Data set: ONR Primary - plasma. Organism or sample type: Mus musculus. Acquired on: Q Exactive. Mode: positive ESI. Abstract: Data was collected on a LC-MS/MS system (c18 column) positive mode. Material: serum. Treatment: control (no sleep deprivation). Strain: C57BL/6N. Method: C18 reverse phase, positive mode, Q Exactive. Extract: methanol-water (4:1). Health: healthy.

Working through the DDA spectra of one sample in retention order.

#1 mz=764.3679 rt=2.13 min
{72.0811 / 199 "C4H10N+"; 74.0603 / 184 "C3H8NO+"; 84.0447 / 296 "C4H6NO+"; 86.0965 / 401 "C5H12N+"; 87.0551 / 40; 101.0713 / 67 "C4H9N2O+"; 126.0549 / 999 "C6H8NO2+"; 138.0557 / 44 "C7H8NO2+"; 155.1176 / 161 "C8H15N2O+"; 173.1283 / 596 "C8H17N2O2+"; 183.1127 / 93 "C9H15N2O2+"; 186.0759 / 56 "C8H12NO4+"; 200.1390 / 781 "C9H18N3O2+"; 201.1231 / 532 "C9H17N2O3+"; 204.0872 / 335; 211.1074 / 93 "C10H15N2O3+"; 222.9292 / 42; 228.1342 / 940 "C10H18N3O3+"; 245.0324 / 46; 283.1766 / 55 "C13H23N4O3+"; 298.1071 / 46 "C17H16NO4+"; 311.1707 / 584; 329.1807 / 189; 334.1604 / 204; 410.2406 / 183 "C19H32N5O5+"; 431.2111 / 96}
Result: Likely formula C31H53N7O15 ([M+H]+, ion C31H54N7O15+).

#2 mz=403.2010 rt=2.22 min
{70.0655 / 999 "C4H8N+"; 72.0810 / 59 "C4H10N+"; 129.1023 / 127 "C6H13N2O+"; 247.1109 / 992 "C10H19N2O3S+"; 248.1137 / 70}
Result: Likely formula C17H30N4O5S ([M+H]+, ion C17H31N4O5S+).
Ranked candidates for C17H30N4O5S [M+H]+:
  CSCCC(NC(=O)C1CCCN1C(=O)C(NC(=O)CN)C(C)C)C(=O)O (in silico): 0.22
  not listed: 0.78

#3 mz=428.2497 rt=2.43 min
{56.0500 / 69; 63.9840 / 46; 69.0339 / 153 "C4H5O+"; 70.0655 / 312; 72.0810 / 70; 73.0287 / 62 "C3H5O2+"; 83.0495 / 117 "C5H7O+"; 87.0441 / 441 "C4H7O2+"; 89.0598 / 999 "C4H9O2+"; 99.0441 / 263 "C5H7O2+"; 107.0707 / 85 "C4H11O3+"; 111.0439 / 305 "C6H7O2+"; 111.8514 / 53; 120.0808 / 256; 126.0555 / 64; 133.0854 / 465 "C6H13O3+"; 155.0703 / 266 "C8H11O3+"; 245.9493 / 68; 260.1176 / 61; 261.1339 / 88; 267.9599 / 71; 361.1139 / 98; 411.2225 / 400 "C18H35O10+ (NH3 lost)"}
Result: Composition C18H38NO10+; not identified further.
